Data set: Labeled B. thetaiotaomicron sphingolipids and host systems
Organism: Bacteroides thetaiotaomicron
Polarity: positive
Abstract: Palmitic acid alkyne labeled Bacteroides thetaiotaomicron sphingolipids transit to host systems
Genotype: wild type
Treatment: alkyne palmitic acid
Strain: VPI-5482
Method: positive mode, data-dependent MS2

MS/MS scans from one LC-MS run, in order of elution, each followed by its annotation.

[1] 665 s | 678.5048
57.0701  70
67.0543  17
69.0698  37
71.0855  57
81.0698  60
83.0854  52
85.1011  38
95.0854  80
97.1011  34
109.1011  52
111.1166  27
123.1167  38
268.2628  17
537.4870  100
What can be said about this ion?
Level 3: PE 31:0 | C36H72NO8P | [M+H]+.
Peak formulas, by exact mass: 537.4870 C34H65O4+; 268.2628 C17H34NO+; 123.1167 C9H15+; 111.1166 C8H15+; 109.1011 C8H13+; 97.1011 C7H13+; 95.0854 C7H11+; 85.1011 C6H13+; 83.0854 C6H11+; 81.0698 C6H9+; 71.0855 C5H11+; 69.0698 C5H9+; 67.0543 C5H7+; 57.0701 C4H9+

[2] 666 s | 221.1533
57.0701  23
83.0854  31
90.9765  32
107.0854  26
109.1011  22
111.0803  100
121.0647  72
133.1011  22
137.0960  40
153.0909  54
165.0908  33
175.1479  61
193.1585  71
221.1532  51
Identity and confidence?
Composition C14H21O2+; not identified further.
Peak formulas, by exact mass: 221.1532 C14H21O2+ precursor; 193.1585 C13H21O+; 175.1479 C13H19+; 165.0908 C10H13O2+; 153.0909 C9H13O2+; 137.0960 C9H13O+; 133.1011 C10H13+; 121.0647 C8H9O+; 111.0803 C7H11O+; 109.1011 C8H13+; 107.0854 C8H11+; 83.0854 C6H11+; 57.0701 C4H9+

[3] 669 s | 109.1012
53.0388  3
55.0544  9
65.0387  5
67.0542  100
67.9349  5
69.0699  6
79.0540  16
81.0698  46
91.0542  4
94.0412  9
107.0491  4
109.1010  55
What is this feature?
Composition C8H13+; not identified further. Possibly formed in the source. May be an in-source fragment of 2.
Peak formulas, by exact mass: 109.1010 C8H13+ precursor; 81.0698 C6H9+; 79.0540 C6H7+; 69.0699 C5H9+; 67.0542 C5H7+; 65.0387 C5H5+; 55.0544 C4H7+

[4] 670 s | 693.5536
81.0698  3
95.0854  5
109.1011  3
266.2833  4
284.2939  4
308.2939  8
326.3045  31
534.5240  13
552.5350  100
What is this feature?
Likely formula C37H77N2O7P ([M+H]+, ion C37H78N2O7P+).
Peak formulas, by exact mass: 552.5350 C35H70NO3+; 534.5240 C35H68NO2+; 326.3045 C20H40NO2+; 308.2939 C20H38NO+; 95.0854 C7H11+

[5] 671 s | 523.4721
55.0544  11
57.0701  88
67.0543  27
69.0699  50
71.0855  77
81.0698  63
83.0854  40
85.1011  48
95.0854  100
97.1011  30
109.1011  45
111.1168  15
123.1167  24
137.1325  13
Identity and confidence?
Composition C33H63O4+; not identified further. Likely class: Glycerolipids.
Peak formulas, by exact mass: 137.1325 C10H17+; 123.1167 C9H15+; 111.1168 C8H15+; 109.1011 C8H13+; 97.1011 C7H13+; 95.0854 C7H11+; 85.1011 C6H13+; 83.0854 C6H11+; 81.0698 C6H9+; 71.0855 C5H11+; 69.0699 C5H9+; 67.0543 C5H7+; 57.0701 C4H9+; 55.0544 C4H7+

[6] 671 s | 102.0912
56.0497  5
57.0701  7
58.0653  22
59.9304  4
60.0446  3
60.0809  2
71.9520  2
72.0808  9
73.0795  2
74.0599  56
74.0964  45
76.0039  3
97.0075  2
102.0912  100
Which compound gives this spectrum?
Composition C5H12NO+; not identified further. Possibly formed in the source.
Peak formulas, by exact mass: 102.0912 C5H12NO+ precursor; 74.0964 C4H12N+; 74.0599 C3H8NO+; 72.0808 C4H10N+; 60.0446 C2H6NO+; 58.0653 C3H8N+; 57.0701 C4H9+; 56.0497 C3H6N+

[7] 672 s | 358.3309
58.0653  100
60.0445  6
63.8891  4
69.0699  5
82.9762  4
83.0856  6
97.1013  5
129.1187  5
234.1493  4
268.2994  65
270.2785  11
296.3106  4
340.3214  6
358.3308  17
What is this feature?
Best ion formula, uncertain: C21H44NO3+.
Peak formulas, by exact mass: 358.3308 C21H44NO3+ precursor; 340.3214 C21H42NO2+; 270.2785 C17H36NO+; 268.2994 C18H38N+; 97.1013 C7H13+; 83.0856 C6H11+; 69.0699 C5H9+; 60.0445 C2H6NO+; 58.0653 C3H8N+

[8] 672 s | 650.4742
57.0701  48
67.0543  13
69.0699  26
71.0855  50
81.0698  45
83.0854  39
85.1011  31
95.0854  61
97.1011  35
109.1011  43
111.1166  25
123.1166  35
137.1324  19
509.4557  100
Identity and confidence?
Level 3: PE 29:0 | C34H68NO8P | [M+H]+.
Peak formulas, by exact mass: 509.4557 C32H61O4+; 137.1324 C10H17+; 123.1166 C9H15+; 111.1166 C8H15+; 109.1011 C8H13+; 97.1011 C7H13+; 95.0854 C7H11+; 85.1011 C6H13+; 83.0854 C6H11+; 81.0698 C6H9+; 71.0855 C5H11+; 69.0699 C5H9+; 67.0543 C5H7+; 57.0701 C4H9+

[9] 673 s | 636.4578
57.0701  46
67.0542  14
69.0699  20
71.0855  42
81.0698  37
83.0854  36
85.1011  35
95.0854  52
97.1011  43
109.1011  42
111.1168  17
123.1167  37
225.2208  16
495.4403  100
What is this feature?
phosphatidylethanolamine; PE 28:0; C33H66NO8P; [M+H]+.
Peak formulas, by exact mass: 495.4403 C31H59O4+; 225.2208 C15H29O+; 123.1167 C9H15+; 111.1168 C8H15+; 109.1011 C8H13+; 97.1011 C7H13+; 95.0854 C7H11+; 85.1011 C6H13+; 83.0854 C6H11+; 81.0698 C6H9+; 71.0855 C5H11+; 69.0699 C5H9+; 67.0542 C5H7+; 57.0701 C4H9+

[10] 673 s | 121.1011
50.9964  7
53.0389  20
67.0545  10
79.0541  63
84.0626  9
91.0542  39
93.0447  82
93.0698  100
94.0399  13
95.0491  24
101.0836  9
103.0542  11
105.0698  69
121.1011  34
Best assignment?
Composition C9H13+; not identified further.
Peak formulas, by exact mass: 121.1011 C9H13+ precursor; 105.0698 C8H9+; 93.0698 C7H9+; 91.0542 C7H7+; 79.0541 C6H7+; 67.0545 C5H7+; 53.0389 C4H5+

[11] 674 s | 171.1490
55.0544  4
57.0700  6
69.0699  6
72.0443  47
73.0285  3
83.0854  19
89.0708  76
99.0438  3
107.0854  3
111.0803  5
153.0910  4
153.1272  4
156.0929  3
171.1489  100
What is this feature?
Likely formula C9H18N2O ([M+H]+, ion C9H19N2O+).
Structure candidates for C9H18N2O [M+H]+, most likely first: 3-Cyclohexyl-1,1-dimethylurea, CN(C)C(=O)NC1CCCCC1, p=0.35; not listed, p=0.65
Peak formulas, by exact mass: 171.1489 C9H19N2O+ precursor; 111.0803 C7H11O+; 89.0708 C3H9N2O+; 83.0854 C6H11+; 72.0443 C3H6NO+; 69.0699 C5H9+; 57.0700 C4H9+; 55.0544 C4H7+

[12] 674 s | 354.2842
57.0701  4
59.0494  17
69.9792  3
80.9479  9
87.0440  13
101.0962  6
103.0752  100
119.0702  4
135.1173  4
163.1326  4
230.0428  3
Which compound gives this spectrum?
Likely formula C17H36O6 ([M+NH4]+, ion C17H40NO6+). Likely class: Organooxygen compounds.
Structure candidates for C17H36O6 [M+NH4]+, most likely first: CCCCOCCOCCOCOCCOCCOCCCC, p=0.38; not listed, p=0.62
Peak formulas, by exact mass: 163.1326 C8H19O3+; 119.0702 C5H11O3+; 103.0752 C5H11O2+; 101.0962 C6H13O+; 87.0440 C4H7O2+; 59.0494 C3H7O+
